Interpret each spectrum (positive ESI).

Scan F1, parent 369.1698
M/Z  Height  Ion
151.0753  100  C9H11O2+
298.1198  50  C18H18O4+•
320.1407  35  C21H20O3+•
351.1590  33  C22H23O4+ (H2O lost)
299.1277  29  C18H19O4+ (C4H6O lost)
201.0909  23  C13H13O2+ (C9H12O3 lost)
268.1093  22  C17H16O3+•
189.0908  22  C12H13O2+ (C10H12O3 lost)
311.1275  20  C19H19O4+ (C3H6O lost)
369.1698  19  C22H25O5+ (precursor)
283.0963  16  C17H15O4+ (C5H10O lost)
305.1170  15  C20H17O3+ (C2H8O2 lost)
203.1066  14  C13H15O2+ (C9H10O3 lost)
284.1042  13  C17H16O4+•
336.1355  13  C21H20O4+•
319.1328  12  C21H19O3+ (CH6O2 lost)
231.1014  12  C14H15O3+ (C8H10O2 lost)
179.0702  11  C10H11O3+ (C12H14O2 lost)
324.1356  10  C20H20O4+•
191.0702  8  C11H11O3+ (C11H14O2 lost)
188.0831  8
165.0909  8  C10H13O2+
What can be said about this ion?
C22H26O6, seen as [M+H-H2O]+. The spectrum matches eudesmin, COc1ccc(C2OCC3C(c4ccc(OC)c(OC)c4)OCC23)cc1OC (MSI level 2). (Lignans, neolignans and related compounds > Furanoid lignans). RT = 5.1 min

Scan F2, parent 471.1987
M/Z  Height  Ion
471.1991  100  C24H32NaO8+ (precursor)
244.0705  54  C12H13NaO4+•
237.1121  28  C13H17O4+
259.0940  22  C13H16NaO4+
195.0653  8  C10H11O4+
285.1848  8  C19H25O2+ (C5H7NaO6 lost)
133.1010  6
95.0855  6  C7H11+
109.1014  6  C8H13+
107.0855  6  C8H11+
121.1012  5
205.0466  4  C9H10NaO4+
229.0475  4  C11H10NaO4+
173.0596  4  C11H9O2+
135.1167  4
81.0701  4  C6H9+
147.1168  4  C11H15+
149.0959  4  C10H13O+
119.0855  4  C9H11+
453.2927  4
209.1168  3  C12H17O3+
109.0649  3  C7H9O+
What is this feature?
C24H32NaO8+; most likely C24H32O8 as [M+Na]+. No structure assigned. (p = 0.94). RT = 5.0 min

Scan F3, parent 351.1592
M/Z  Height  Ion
351.1592  100  C22H23O4+ (precursor)
320.1406  93  C21H20O3+•
319.1330  40  C21H19O3+ (CH4O lost)
305.1172  37  C20H17O3+ (C2H6O lost)
81.0701  26  C6H9+
67.0546  23  C5H7+
93.0699  23  C7H9+
107.0855  23  C8H11+
95.0855  20  C7H11+
289.1223  19  C20H17O2+ (C2H6O2 lost)
336.1358  18  C21H20O4+•
133.1012  17
259.2061  17
79.0544  16  C6H7+
71.0858  16  C5H11+
277.2159  15
161.1323  15  C12H17+ (C10H6O4 lost)
119.0855  15  C9H11+
135.1167  15
147.1168  15  C11H15+
109.1012  14  C8H13+
121.1010  14
Which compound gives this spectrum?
Ion formula probably C22H23O4+. (p = 0.57). RT = 5.1 min

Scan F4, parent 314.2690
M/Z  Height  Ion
82.0653  100  C5H8N+
296.2584  69  C18H34NO2+ (H2O lost)
278.2477  37  C18H32NO+ (2 H2O lost)
95.0855  32  C7H11+
81.0701  30  C6H9+
156.1019  26
67.0546  22  C5H7+
94.0652  20
248.2372  20  C17H30N+ (CH6O3 lost)
93.0699  19  C7H9+
83.0857  16  C6H11+
266.2477  16  C17H32NO+ (CH4O2 lost)
138.0912  16  C8H12NO+ (C10H24O2 lost)
79.0545  15  C6H7+
60.0448  14  C2H6NO+
56.0500  14  C3H6N+
80.0496  13
91.0543  12  C7H7+
57.0704  12  C4H9+
108.0808  12
121.1011  12
109.1011  12  C8H13+
Annotation?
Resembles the [M+H]+ spectrum of SPB 17:1;O2 (m/z 286.2741); the precursor differs by +CO. (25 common, 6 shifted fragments) Likely C18H35NO3, observed as [M+H]+. The link is tentative. RT = 5.0 min

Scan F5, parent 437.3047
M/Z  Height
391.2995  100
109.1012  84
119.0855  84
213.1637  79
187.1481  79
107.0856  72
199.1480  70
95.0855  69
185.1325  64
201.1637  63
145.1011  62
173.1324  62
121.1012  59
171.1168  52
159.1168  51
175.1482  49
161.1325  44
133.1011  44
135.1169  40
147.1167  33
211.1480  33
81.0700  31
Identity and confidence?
Unknown. RT = 4.9 min

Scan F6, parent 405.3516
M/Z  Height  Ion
405.3522  100  C30H45+ (precursor)
95.0855  79  C7H11+
189.1637  40  C14H21+
133.1011  38
109.1011  32  C8H13+
107.0855  32  C8H11+
269.2262  31  C20H29+ (C10H16 lost)
81.0700  31  C6H9+
121.1011  30
163.1481  28  C12H19+
267.2105  27  C20H27+ (C10H18 lost)
135.1167  26
149.1324  26  C11H17+
173.1324  23  C13H17+
147.1167  23  C11H15+
123.1167  23  C9H15+
145.1011  20  C11H13+
159.1167  20  C12H15+
175.1481  18  C13H19+
69.0702  17  C5H9+
119.0854  16  C9H11+
137.1325  15  C10H17+
Which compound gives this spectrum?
Ion formula C30H45+; adduct and structure open. (p = 0.98). RT = 5.0 min

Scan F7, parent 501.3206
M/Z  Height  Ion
187.1480  100  C14H19+
201.1637  62  C15H21+
119.0855  59  C9H11+
173.1324  57  C13H17+
133.1012  53
121.1011  45
185.1325  45  C14H17+
107.0856  44  C8H11+
147.1168  43  C11H15+
391.3002  42  C28H39O+ (C2H6O5 lost)
199.1480  41  C15H19+
95.0856  41  C7H11+
145.1011  41  C11H13+
109.1012  39  C8H13+
175.1481  39  C13H19+
159.1169  38  C12H15+
203.1431  36
437.3052  35  C29H41O3+ (CH2O2 + H2O lost)
213.1637  32  C16H21+
249.1483  31
161.1325  31  C12H17+
131.0854  27  C10H11+
Which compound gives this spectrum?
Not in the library, but it fragments like ilexgeninA (CC1CCC2(C(=O)O)CCC3(C)C(=CCC4C5(C)CCC(O)C(C)(C(=O)O)C5CCC43C)C2C1(C)O) offset by -2.0157 = -H2. 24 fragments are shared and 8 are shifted. So [M+H]+ of C30H44O6. Treat the relationship as a lead only. RT = 4.9 min

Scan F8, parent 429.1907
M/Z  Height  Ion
195.0651  100  C10H11O4+
181.0859  78  C10H13O3+
261.1121  64  C15H17O4+ (C9H12O3 lost)
166.0624  47  C9H10O3+•
202.0986  22  C13H14O2+•
230.0937  21  C14H14O3+•
233.1171  16  C14H17O3+ (C10H12O4 lost)
195.1013  11  C11H15O3+
218.0938  10
203.1062  8  C13H15O2+
246.0885  8
95.0855  8  C7H11+
429.1869  8  C24H29O7+ (precursor)
109.1012  6  C8H13+
123.1166  6  C9H15+
169.0862  6  C9H13O3+
398.1723  5
165.0545  5  C9H9O3+
81.0700  5  C6H9+
229.0858  5  C14H13O3+
107.0856  5  C8H11+
369.1695  4  C22H25O5+ (C2H4O2 lost)
What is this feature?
Ion formula C24H29O7+; adduct and structure open. (p = 0.98). RT = 5.1 min

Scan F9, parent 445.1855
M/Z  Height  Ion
399.1808  100  C23H27O6+ (CH2O2 lost)
195.0652  78  C10H11O4+
277.1071  77  C15H17O5+ (C9H12O3 lost)
384.1568  37  C22H24O6+•
181.0859  30  C10H13O3+
249.1121  28  C14H17O4+ (C10H12O4 lost)
221.1172  24  C13H17O3+
262.0835  20  C14H14O5+•
369.1326  19  C21H21O6+ (C3H8O2 lost)
218.0938  19  C13H14O3+•
445.1843  17  C24H29O8+ (precursor)
169.0859  15  C9H13O3+
234.0886  15  C13H14O4+•
233.1170  14  C14H17O3+
166.0625  13  C9H10O3+•
415.1750  10  C23H27O7+ (CH2O lost)
368.1614  9
219.1015  9  C13H15O3+
231.1014  8  C14H15O3+
353.1391  8  C21H21O5+ (C3H8O3 lost)
247.0969  8  C14H15O4+ (C10H14O4 lost)
95.0856  7  C7H11+
What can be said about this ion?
Ion formula C24H29O8+; adduct and structure open. (p = 0.99). RT = 5.1 min

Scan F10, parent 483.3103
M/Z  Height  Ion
187.1482  100  C14H19+
119.0855  74  C9H11+
173.1324  69  C13H17+
201.1637  69  C15H21+
175.1482  64  C13H19+
121.1012  63
95.0856  63  C7H11+
483.3122  61  C30H43O5+ (precursor)
145.1012  60  C11H13+
107.0856  58  C8H11+
133.1011  57
199.1481  57  C15H19+
109.1012  56  C8H13+
185.1325  54  C14H17+
159.1168  52  C12H15+
147.1166  42  C11H15+
437.3068  39
105.0698  39  C8H9+
191.1430  37  C13H19O+
161.1323  36  C12H17+
135.1169  35
81.0700  34  C6H9+
Identity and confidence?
Ion formula C30H43O5+; adduct and structure open. Likely class: Prenol lipids. (p = 0.96). RT = 4.9 min

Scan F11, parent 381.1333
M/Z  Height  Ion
381.1333  100  C22H21O6+ (precursor)
350.1149  20  C21H18O5+•
322.1198  13  C20H18O4+•
335.0917  9  C20H15O5+ (C2H6O lost)
307.0963  8  C19H15O4+ (C3H6O2 lost)
319.0966  7  C20H15O4+ (C2H6O2 lost)
321.1121  7  C20H17O4+ (C2H4O2 lost)
366.1097  6  C21H18O6+•
353.1384  6  C21H21O5+ (CO lost)
349.1073  6  C21H17O5+ (CH4O lost)
351.0864  6  C20H15O6+ (C2H6 lost)
165.0547  4  C9H9O3+
365.1014  4  C21H17O6+ (CH4 lost)
217.0862  4  C13H13O3+ (C9H8O3 lost)
306.0884  3  C19H14O4+•
291.1014  3  C19H15O3+ (C3H6O3 lost)
337.1068  3  C20H17O5+ (C2H4O lost)
323.0919  3  C19H15O5+ (C3H6O lost)
338.1141  3  C20H18O5+•
363.1217  3  C22H19O5+ (H2O lost)
151.0750  2  C9H11O2+
279.1026  2  C18H15O3+ (C4H6O3 lost)
What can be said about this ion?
Ion formula C22H21O6+; adduct and structure open. (p = 1.00). RT = 5.1 min

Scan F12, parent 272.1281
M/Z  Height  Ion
201.0545  100  C12H9O3+ (C4H9N lost)
272.1281  66  C16H18NO3+ (precursor)
135.0440  33  C8H7O2+ (C8H11NO lost)
98.0601  8  C5H8NO+ (C11H10O2 lost)
143.0490  7  C10H7O+ (C6H11NO2 lost)
171.0441  7  C11H7O2+ (C5H11NO lost)
173.0596  6  C11H9O2+ (C5H9NO lost)
115.0541  6  C9H7+ (C7H11NO3 lost)
Annotation?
[M+H]+, C16H17NO3, O=C(C=CC=Cc1ccc2c(c1)OCO2)N1CCCC1, Piperyline [level 2]. Class: Benzodioxoles. RT = 4.9 min

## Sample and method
Source given for the study: environmental samples
Instrument: Q Exactive
Sample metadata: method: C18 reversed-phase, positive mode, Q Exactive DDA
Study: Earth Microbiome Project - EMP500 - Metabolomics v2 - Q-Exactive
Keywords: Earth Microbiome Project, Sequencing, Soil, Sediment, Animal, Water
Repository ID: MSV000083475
